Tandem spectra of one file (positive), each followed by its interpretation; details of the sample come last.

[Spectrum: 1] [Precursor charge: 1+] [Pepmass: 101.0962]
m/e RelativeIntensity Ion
53.0394 355
55.0549 9999 C4H7+ (loss of C2H6O)
57.0190 390
57.0702 371
58.0658 778
59.0497 4018 C3H7O+ (loss of C3H6)
73.0757 333
74.0606 1077
74.0967 1061
83.0495 9189
Result: Likely formula C6H12O ([M+H]+, ion C6H13O+). RT 0.7 min.
Structure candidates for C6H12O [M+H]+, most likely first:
- 0.27 3-Hexen-1-ol, CCC=CCCO
- 0.07 1-hexen-3-ol, C=CC(O)CCC
- 0.06 Methyl isobutyl ketone, CC(=O)CC(C)C
- 0.05 3-Methyl-1-penten-3-ol, C=CC(C)(O)CC
- 0.55 none of these

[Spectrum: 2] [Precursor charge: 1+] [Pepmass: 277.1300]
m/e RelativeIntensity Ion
105.0184 702 C3H5O4+
111.0080 305
114.0913 568
115.0390 1632 C5H7O3+
129.0181 1915 C5H5O4+
133.0495 1034 C5H9O4+
139.0025 472
157.0493 9999 C7H9O4+
158.0531 589
185.0447 269
197.8906 271
235.8701 289
253.8801 759
Result: [M+H]+ of C12H20O7: Triethyl citrate, CCOC(=O)CC(O)(CC(=O)OCC)C(=O)OCC. Likely class: Carboxylic acids and derivatives. RT 0.9 min.
Structure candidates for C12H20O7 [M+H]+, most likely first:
- 0.93 Triethyl citrate, CCOC(=O)CC(O)(CC(=O)OCC)C(=O)OCC
- 0.07 none of these

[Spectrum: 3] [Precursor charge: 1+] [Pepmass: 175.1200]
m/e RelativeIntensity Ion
56.9654 144
60.0563 3454
70.0657 3664 C4H8N+
72.0811 369 C4H10N+
74.9314 103
78.9975 237
84.9601 1069
92.9497 137
94.9657 250
98.9755 846
106.9919 1010
111.0100 284
111.9685 136
112.0061 134
112.0870 409 C5H10N3+ (loss of CH5NO2)
113.9629 109
113.9872 138
115.0869 122
116.0705 4365 C5H10NO2+ (loss of CH5N3)
116.9855 570
125.0025 329
126.9549 141
129.0204 516
130.0168 348
130.0973 1691 C5H12N3O+ (loss of CH3NO)
131.0849 124
133.9493 117
140.0013 111
147.0498 359
149.0223 110
157.1083 351 C6H13N4O+ (loss of H2O)
158.0009 468
158.0126 422
158.0921 1741 C6H12N3O2+ (loss of NH3)
159.0962 107
175.1187 9999 C6H15N4O2+ precursor
Result: Likely formula C6H14N4O2 ([M+H]+, ion C6H15N4O2+). RT 1.3 min.
Structure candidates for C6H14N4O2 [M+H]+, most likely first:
- 0.47 Arginine, NC(N)=NCCCC(N)C(=O)O
- 0.53 none of these

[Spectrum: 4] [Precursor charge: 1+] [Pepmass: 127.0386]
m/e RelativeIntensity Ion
55.0184 769 C3H3O+ (loss of C3H4O2)
55.0547 727 C4H7+ (loss of C2O3)
56.9654 295
57.0340 327
67.0547 1198
68.9826 319
69.0340 9999 C4H5O+ (loss of C2H2O2)
69.0701 735
71.0495 911 C4H7O+ (loss of C2O2)
72.9375 1169
78.9974 249
79.0547 1418
80.9930 374
81.0340 2514 C5H5O+ (loss of CH2O2)
81.0703 5434
82.0141 701
83.0494 705 C5H7O+ (loss of CO2)
83.0858 1147
84.0155 323
85.0286 274
85.0650 1177
86.9931 336
90.9034 261
90.9479 961
97.0286 2084 C5H5O2+ (loss of CH2O)
98.9753 303
99.0033 987
99.0444 1200 C5H7O2+ (loss of CO)
99.0806 407
100.0245 1065
105.0035 412
109.0285 3242 C6H5O2+ (loss of H2O)
109.0646 1980
109.1012 3501
110.0088 431
127.0386 2387 C6H7O3+ precursor
Result: Ion formula C6H7O3+; adduct and structure open. RT 1.5 min.

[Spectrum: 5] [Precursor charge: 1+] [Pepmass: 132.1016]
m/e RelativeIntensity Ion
60.0449 261
69.0704 1039 C5H9+ (loss of CH5NO2)
70.0656 218
72.9376 5497
73.0652 264
86.0968 9999 C5H12N+ (loss of CH2O2)
87.1001 312
90.9480 1373
105.0701 286
113.9636 3825
132.1017 399 C6H14NO2+ precursor
Result: Likely formula C6H13NO2 ([M+H]+, ion C6H14NO2+). Likely class: Carboxylic acids and derivatives. RT 1.5 min.
Structure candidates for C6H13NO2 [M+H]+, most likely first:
- 0.25 Leucine, CC(C)CC(N)C(=O)O
- 0.11 Isoleucine, CCC(C)C(N)C(=O)O
- 0.03 Norleucine, CCCCC(N)C(=O)O
- 0.61 none of these

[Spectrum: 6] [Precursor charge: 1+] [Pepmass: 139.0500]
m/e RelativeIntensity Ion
56.9655 337
69.0704 561
79.0547 261
81.0703 361
83.0495 1487 C5H7O+ (loss of CN2O)
84.9600 1993
93.0452 354
93.0702 782
95.0859 368
97.0650 307
119.0177 236
121.0395 9999 C6H5N2O+ (loss of H2O)
121.1010 679
122.0428 458
128.0228 403
139.0497 1669 C6H7N2O2+ precursor
Result: Likely formula C6H6N2O2 ([M+H]+, ion C6H7N2O2+). RT 1.6 min.
Structure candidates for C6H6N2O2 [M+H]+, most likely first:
- 0.30 2-aminonicotinic acid, Nc1ncccc1C(=O)O
- 0.11 Urocanic acid, O=C(O)C=Cc1cnc[nH]1
- 0.59 none of these

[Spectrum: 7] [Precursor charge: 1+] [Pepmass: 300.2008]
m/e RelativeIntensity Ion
85.0284 236
87.0445 332
89.0600 9999 C4H9O2+ (piece *CCOCCO)
132.1019 373
133.0855 5380 C6H13O3+ (piece *CCOCCOCCO)
177.1118 1175
195.1245 348
236.1578 466
240.2453 278
264.1527 547
264.7662 326
282.1650 390
283.1738 540 C12H27O7+ (loss of NH3)
Result: [M+NH4]+ of C12H26O7: Hexaethylene glycol, OCCOCCOCCOCCOCCOCCO. RT 1.6 min.
Structure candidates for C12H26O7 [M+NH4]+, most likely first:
- 0.90 Hexaethylene glycol, OCCOCCOCCOCCOCCOCCO
- 0.10 none of these

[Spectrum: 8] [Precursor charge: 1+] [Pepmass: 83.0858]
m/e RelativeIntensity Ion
50.9599 890
55.0550 9999 C4H7+ (loss of C2H4)
56.0500 1133
Result: Ion formula C6H11+; adduct and structure open. RT 1.9 min.

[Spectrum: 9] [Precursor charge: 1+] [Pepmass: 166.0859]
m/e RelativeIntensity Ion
59.0498 614 C3H7O+
73.0653 1734 C4H9O+ (loss of C5H3NO)
84.9601 1183
87.0444 332
103.0544 266
105.0335 283
107.0858 387
109.0651 285
111.0204 436
120.0806 9999 C8H10N+ (loss of CH2O2)
121.0840 516
121.1011 283
131.0492 251
142.9667 229
149.0229 1426
149.0450 352
166.0851 424 C9H12NO2+ precursor
Result: Ion formula C9H12NO2+; adduct and structure open. RT 2.1 min.

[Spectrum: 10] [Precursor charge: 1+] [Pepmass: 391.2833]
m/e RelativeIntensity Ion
57.0706 554 C4H9+
73.0652 203
89.0600 345
111.1171 255
114.0914 782
135.1016 350
141.9585 210
149.0229 9999 C8H5O3+
150.0266 604
157.0491 379
163.1325 258
177.0538 1565 C10H9O3+
199.1694 648 C12H23O2+
205.0860 972 C12H13O3+
217.1068 206
223.0966 366
249.1844 202
277.1269 264
279.1569 1705 C16H23O4+
280.1605 315
313.1424 304
328.2656 309
346.2773 732
Result: Likely formula C24H38O4 ([M+H]+, ion C24H39O4+). Likely class: Benzene and substituted derivatives. RT 2.6 min.

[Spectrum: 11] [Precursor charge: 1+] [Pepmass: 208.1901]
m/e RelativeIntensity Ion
59.0498 2683 C3H7O+
72.9194 216
73.0653 9999 C4H9O+
74.0686 1216
95.0556 207
95.0858 295
101.0598 201
113.9379 274
144.9579 292
166.9557 315
Result: Likely formula C10H22O3 ([M+NH4]+, ion C10H26NO3+). Likely class: Organooxygen compounds. RT 2.7 min.

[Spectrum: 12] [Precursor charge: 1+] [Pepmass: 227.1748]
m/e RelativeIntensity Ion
55.0548 627 C4H7+
57.0704 556 C4H9+
66.0483 426
69.0703 2178 C5H9+
72.9184 486
79.0547 920 C6H7+
83.0860 677 C6H11+
87.0444 787 C4H7O2+
88.8775 442
93.0702 694 C7H9+
95.0856 1235 C7H11+
96.0812 533 C6H10N+
97.1011 723 C7H13+
100.1123 2374 C6H14N+
107.0853 958 C8H11+
113.9635 655
114.0914 9999 C6H12NO+
114.9718 837
115.0950 674
121.1010 796 C9H13+
135.1161 749 C10H15+ (loss of C2H8N2O2)
141.0909 1384 C8H13O2+ (loss of C4H10N2)
149.0596 2418
149.1315 636 C11H17+ (loss of CH6N2O2)
153.1271 718 C10H17O+ (loss of C2H6N2O)
163.9402 6225
194.9403 1460
209.1648 2946 C12H21N2O+ (loss of H2O)
227.1751 9081 C12H23N2O2+ precursor
Result: Ion formula C12H23N2O2+; adduct and structure open. RT 6.7 min.

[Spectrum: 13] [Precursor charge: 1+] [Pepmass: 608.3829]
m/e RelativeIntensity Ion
87.0445 1371 C4H7O2+
89.0600 9999 C4H9O2+ (piece *CCOCCO)
90.0228 608
90.0284 830
133.0857 6635 C6H13O3+ (piece *CCOCCOCCO)
148.8159 662
171.0302 653
172.9700 612
Result: [M+NH4]+ of C26H54O14: HO-PEG13-OH, OCCOCCOCCOCCOCCOCCOCCOCCOCCOCCOCCOCCOCCO. Likely class: Organooxygen compounds. RT 7.3 min.
Structure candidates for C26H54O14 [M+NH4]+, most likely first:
- 0.94 HO-PEG13-OH, OCCOCCOCCOCCOCCOCCOCCOCCOCCOCCOCCOCCOCCO
- 0.06 none of these

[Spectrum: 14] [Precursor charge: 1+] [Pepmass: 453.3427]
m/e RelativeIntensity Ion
96.0809 669 C6H10N+
114.0914 1705 C6H12NO+
208.1812 531 C12H22N3+
209.1643 4082 C12H21N2O+
210.1686 213
226.1901 1103 C12H24N3O+
227.1753 704 C12H23N2O2+
228.1586 1479 C12H22NO3+
321.2644 202
322.2474 7040 C18H32N3O2+
323.2525 1027
339.2744 640 C18H35N4O2+
340.2579 1088 C18H34N3O3+
435.3323 9999 C24H43N4O3+ (loss of H2O)
436.3344 2099
453.3425 6767 C24H45N4O4+ precursor
Result: Ion formula C24H45N4O4+; adduct and structure open. Likely class: Lactams. RT 7.4 min.

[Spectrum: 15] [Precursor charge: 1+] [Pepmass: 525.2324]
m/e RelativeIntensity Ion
63.9478 531
79.8997 561
131.0501 619 C9H7O+
137.0596 2827 C8H9O2+
163.0752 1467 C10H11O2+
171.0549 568
189.0913 851 C12H13O2+
203.1066 928 C13H15O2+
219.1014 9999 C13H15O3+
220.1043 2761
Result: Ion formula C26H37O11+; adduct and structure open. RT 7.6 min.

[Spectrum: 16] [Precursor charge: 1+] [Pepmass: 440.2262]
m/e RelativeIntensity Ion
69.0557 490
90.0240 573
108.9656 601
113.9378 588
114.0916 749
131.0500 660 C9H7O+
163.0757 1346 C10H11O2+
167.0700 9999 C9H11O3+
180.2238 649
184.0736 1061
193.0861 2330 C11H13O3+
225.1728 673
267.7529 717
Result: Likely formula C22H30O8 ([M+NH4]+, ion C22H34NO8+). RT 7.8 min.
Structure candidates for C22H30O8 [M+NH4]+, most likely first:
- 0.34 5,5'-Dimethoxysecoisolariciresinol, COc1cc(CC(CO)C(CO)Cc2cc(OC)c(O)c(OC)c2)cc(OC)c1O
- 0.05 COc1cc(CC(O)C(O)CC(O)CCc2cc(OC)c(O)c(OC)c2)ccc1O
- 0.61 none of these

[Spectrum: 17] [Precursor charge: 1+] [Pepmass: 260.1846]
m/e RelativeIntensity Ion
50.9487 402
60.0378 348
107.0860 515 C8H11+
109.1018 574 C8H13+
113.0599 637 C6H9O2+
113.9638 478
123.0795 583 C8H11O+
125.0963 543 C8H13O+
127.0751 592 C7H11O2+
137.0964 2459 C9H13O+
147.1181 782
149.0966 805 C10H13O+
196.1331 541 C11H18NO2+ (loss of C2H8O2)
207.1378 9999 C13H19O2+ (loss of 2 H2O + NH3)
225.1487 2356 C13H21O3+ (loss of H2O + NH3)
226.0117 464
Result: Likely formula C13H22O4 ([M+NH4]+, ion C13H26NO4+). RT 7.8 min.

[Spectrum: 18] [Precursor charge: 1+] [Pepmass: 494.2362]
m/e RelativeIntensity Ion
85.0288 229
99.0808 375
107.0493 9999 C7H7O+
108.0527 442
121.0649 221
133.0646 7265 C9H9O+
134.0681 435
149.0597 321
177.0906 933 C11H13O2+
191.1064 1156 C12H15O2+
211.0741 339
223.0751 477 C15H11O2+
237.0907 608 C16H13O2+
251.1050 378
261.1271 399
279.1374 2340
280.1422 369
297.1478 2192 C19H21O3+
298.1510 324
Result: Likely formula C25H32O9 ([M+NH4]+, ion C25H36NO9+). RT 7.8 min.
Structure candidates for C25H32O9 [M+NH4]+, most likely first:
- 0.30 O=C(CCc1ccc(O)cc1)CC(CCc1ccc(O)cc1)OC1OC(CO)C(O)C(O)C1O
- 0.70 none of these

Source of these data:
Organisms in the study include: Bacteria, Fungi
MS platform: Q Exactive Plus
Setting: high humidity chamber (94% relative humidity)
Material: building material coupon swab
Data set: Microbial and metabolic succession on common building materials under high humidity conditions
